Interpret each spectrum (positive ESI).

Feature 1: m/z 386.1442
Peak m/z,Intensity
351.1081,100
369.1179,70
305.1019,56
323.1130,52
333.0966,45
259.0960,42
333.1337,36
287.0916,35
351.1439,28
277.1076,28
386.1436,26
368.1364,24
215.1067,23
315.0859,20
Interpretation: C17H24NO9+; most likely C17H20O9 as [M+NH4]+. No structure assigned. Estimated probability 0.92. tR 161 s.
Peak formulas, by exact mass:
215.1067: C14H15O2+
277.1076: C15H17O5+
287.0916: C16H15O5+ (loss of CH9NO4)
305.1019: C16H17O6+ (loss of CH7NO3)
323.1130: C16H19O7+ (loss of CH5NO2)
351.1081: C17H19O8+ (loss of H2O + NH3)
386.1436: C17H24NO9+ precursor

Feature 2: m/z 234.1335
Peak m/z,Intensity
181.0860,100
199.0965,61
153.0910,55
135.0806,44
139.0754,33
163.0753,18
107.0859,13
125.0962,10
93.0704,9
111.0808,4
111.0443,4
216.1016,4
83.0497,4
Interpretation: C10H20NO5+; most likely C10H16O5 as [M+NH4]+. No structure assigned. Estimated probability 0.99. tR 175 s.
Peak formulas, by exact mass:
93.0704: C7H9+
107.0859: C8H11+
111.0443: C6H7O2+
111.0808: C7H11O+
125.0962: C8H13O+
135.0806: C9H11O+ (loss of CH9NO4)
139.0754: C8H11O2+ (loss of C2H9NO3)
153.0910: C9H13O2+ (loss of CH7NO3)
163.0753: C10H11O2+ (loss of H9NO3)
181.0860: C10H13O3+ (loss of 2 H2O + NH3)
199.0965: C10H15O4+ (loss of H2O + NH3)

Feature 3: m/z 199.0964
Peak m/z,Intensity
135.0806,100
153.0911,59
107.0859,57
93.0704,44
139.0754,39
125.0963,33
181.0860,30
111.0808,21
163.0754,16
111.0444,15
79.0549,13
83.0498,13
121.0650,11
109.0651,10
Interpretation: The ion is C10H15O4+. Estimated probability 1.00. tR 175 s.
Peak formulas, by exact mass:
79.0549: C6H7+
83.0498: C5H7O+
93.0704: C7H9+
107.0859: C8H11+ (loss of C2H4O4)
109.0651: C7H9O+ (loss of C3H6O3)
111.0444: C6H7O2+ (loss of C4H8O2)
111.0808: C7H11O+ (loss of C3H4O3)
121.0650: C8H9O+ (loss of C2H6O3)
125.0963: C8H13O+ (loss of C2H2O3)
135.0806: C9H11O+ (loss of CH2O2 + H2O)
139.0754: C8H11O2+ (loss of C2H4O2)
153.0911: C9H13O2+ (loss of CH2O2)
163.0754: C10H11O2+ (loss of 2 H2O)
181.0860: C10H13O3+ (loss of H2O)

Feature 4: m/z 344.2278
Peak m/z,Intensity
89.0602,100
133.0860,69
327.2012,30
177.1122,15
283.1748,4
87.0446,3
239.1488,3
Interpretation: C14H30O8, seen as [M+NH4]+; assigned to heptaethylene glycol, OCCOCCOCCOCCOCCOCCOCCO. Likely class: Organooxygen compounds. Estimated probability 0.96. tR 167 s.
Chance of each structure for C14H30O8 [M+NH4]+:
heptaethylene glycol, OCCOCCOCCOCCOCCOCCOCCO: 96%
something else: 4%
Peak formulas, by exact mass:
89.0602: C4H9O2+ from *CCOCCO
133.0860: C6H13O3+ from *CCOCCOCCO
177.1122: C8H17O4+ from *CCOCCOCCOCCO

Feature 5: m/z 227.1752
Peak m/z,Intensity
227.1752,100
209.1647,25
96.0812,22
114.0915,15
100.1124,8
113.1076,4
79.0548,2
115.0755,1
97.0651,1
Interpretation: The ion is C12H23N2O2+. Estimated probability 0.99. tR 159 s.
Peak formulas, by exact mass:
79.0548: C6H7+
96.0812: C6H10N+
100.1124: C6H14N+
113.1076: C6H13N2+
114.0915: C6H12NO+
209.1647: C12H21N2O+ (loss of H2O)
227.1752: C12H23N2O2+ precursor

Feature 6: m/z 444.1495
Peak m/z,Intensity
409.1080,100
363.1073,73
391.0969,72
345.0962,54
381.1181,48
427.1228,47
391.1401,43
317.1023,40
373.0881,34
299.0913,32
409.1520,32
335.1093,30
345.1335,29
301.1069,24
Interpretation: No confident match or formula. tR 158 s.

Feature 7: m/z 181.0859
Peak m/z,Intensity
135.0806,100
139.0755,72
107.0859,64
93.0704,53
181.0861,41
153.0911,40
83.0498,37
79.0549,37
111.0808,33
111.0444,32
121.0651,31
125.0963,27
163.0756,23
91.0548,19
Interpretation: The ion is C10H13O3+. Estimated probability 1.00. tR 178 s.
Peak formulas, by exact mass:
79.0549: C6H7+
83.0498: C5H7O+ (loss of C5H6O2)
91.0548: C7H7+ (loss of C3H6O3)
93.0704: C7H9+ (loss of C3H4O3)
107.0859: C8H11+ (loss of C2H2O3)
111.0444: C6H7O2+ (loss of C4H6O)
111.0808: C7H11O+ (loss of C3H2O2)
121.0651: C8H9O+ (loss of C2H4O2)
125.0963: C8H13O+ (loss of C2O2)
135.0806: C9H11O+ (loss of CH2O2)
139.0755: C8H11O2+ (loss of C2H2O)
153.0911: C9H13O2+ (loss of CO)
163.0756: C10H11O2+ (loss of H2O)
181.0861: C10H13O3+ precursor

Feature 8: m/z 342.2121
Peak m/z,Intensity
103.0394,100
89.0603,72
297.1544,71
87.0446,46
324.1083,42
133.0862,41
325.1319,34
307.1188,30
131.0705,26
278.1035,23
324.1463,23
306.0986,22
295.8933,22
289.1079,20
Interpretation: C14H32NO8+; most likely C14H28O8 as [M+NH4]+. No structure assigned. Estimated probability 0.94. tR 174 s.
Peak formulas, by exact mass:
87.0446: C4H7O2+
89.0603: C4H9O2+
103.0394: C4H7O3+
131.0705: C6H11O3+
133.0862: C6H13O3+
297.1544: C12H25O8+ (loss of C2H7N)

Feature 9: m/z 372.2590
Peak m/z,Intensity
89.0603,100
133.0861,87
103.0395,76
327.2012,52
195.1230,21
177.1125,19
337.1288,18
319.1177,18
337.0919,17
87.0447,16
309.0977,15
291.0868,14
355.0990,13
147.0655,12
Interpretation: C16H38NO8+; most likely C16H34O8 as [M+NH4]+. No structure assigned. Likely class: Organooxygen compounds. Estimated probability 0.91. tR 174 s.
Chance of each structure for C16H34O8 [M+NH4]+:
CCOCCOCCOCCOCCOCCOCCOCCO: 20%
something else: 80%
Peak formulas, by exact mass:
87.0447: C4H7O2+
89.0603: C4H9O2+
103.0395: C4H7O3+
133.0861: C6H13O3+
147.0655: C6H11O4+
177.1125: C8H17O4+
195.1230: C8H19O5+

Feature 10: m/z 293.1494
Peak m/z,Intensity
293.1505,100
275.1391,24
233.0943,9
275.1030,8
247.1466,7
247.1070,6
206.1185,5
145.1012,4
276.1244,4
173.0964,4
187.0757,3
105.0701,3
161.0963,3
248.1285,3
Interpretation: The ion is C15H21N2O4+. Estimated probability 0.99. tR 162 s.
Peak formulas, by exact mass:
105.0701: C8H9+
145.1012: C11H13+
161.0963: C11H13O+
173.0964: C12H13O+
187.0757: C12H11O2+
206.1185: C12H16NO2+ (loss of C3H5NO2)
248.1285: C14H18NO3+ (loss of CH3NO)
275.1391: C15H19N2O3+ (loss of H2O)
276.1244: C15H18NO4+ (loss of NH3)
293.1505: C15H21N2O4+ precursor

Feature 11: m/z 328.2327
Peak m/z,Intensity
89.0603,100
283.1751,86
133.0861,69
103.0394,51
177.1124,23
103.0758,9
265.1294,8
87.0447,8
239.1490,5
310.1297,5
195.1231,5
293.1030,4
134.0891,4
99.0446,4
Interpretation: C14H34NO7+; most likely C14H30O7 as [M+NH4]+. No structure assigned. Likely class: Organooxygen compounds. Estimated probability 0.92. tR 159 s.
Peak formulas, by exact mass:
87.0447: C4H7O2+
89.0603: C4H9O2+
103.0394: C4H7O3+
103.0758: C5H11O2+
133.0861: C6H13O3+
177.1124: C8H17O4+
195.1231: C8H19O5+
239.1490: C10H23O6+ (loss of C4H11NO)
283.1751: C12H27O7+ (loss of C2H7N)

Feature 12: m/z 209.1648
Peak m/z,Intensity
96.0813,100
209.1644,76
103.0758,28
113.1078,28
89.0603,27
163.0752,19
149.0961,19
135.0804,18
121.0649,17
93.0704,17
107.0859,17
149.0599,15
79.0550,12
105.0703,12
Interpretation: The ion is C12H21N2O+. Another ion of the same compound would help confirm this. Estimated probability 0.97. tR 158 s.
Peak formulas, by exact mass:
79.0550: C6H7+
93.0704: C7H9+
96.0813: C6H10N+
105.0703: C8H9+
107.0859: C8H11+
113.1078: C6H13N2+ (loss of C6H8O)
121.0649: C8H9O+ (loss of C4H12N2)
135.0804: C9H11O+ (loss of C3H10N2)
149.0961: C10H13O+ (loss of C2H8N2)
209.1644: C12H21N2O+ precursor

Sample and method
Source given for the study: environmental samples
MS platform: Q Exactive
Preparation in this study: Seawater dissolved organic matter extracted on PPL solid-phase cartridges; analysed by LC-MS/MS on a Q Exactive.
Setting: coastal survey (MBHUI)
Extract: PPL solid phase extraction
Material: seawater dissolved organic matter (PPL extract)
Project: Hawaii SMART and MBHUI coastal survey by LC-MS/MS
Tags: DOM, Hawaii, Non-targeted LC-MS/MS
Accession: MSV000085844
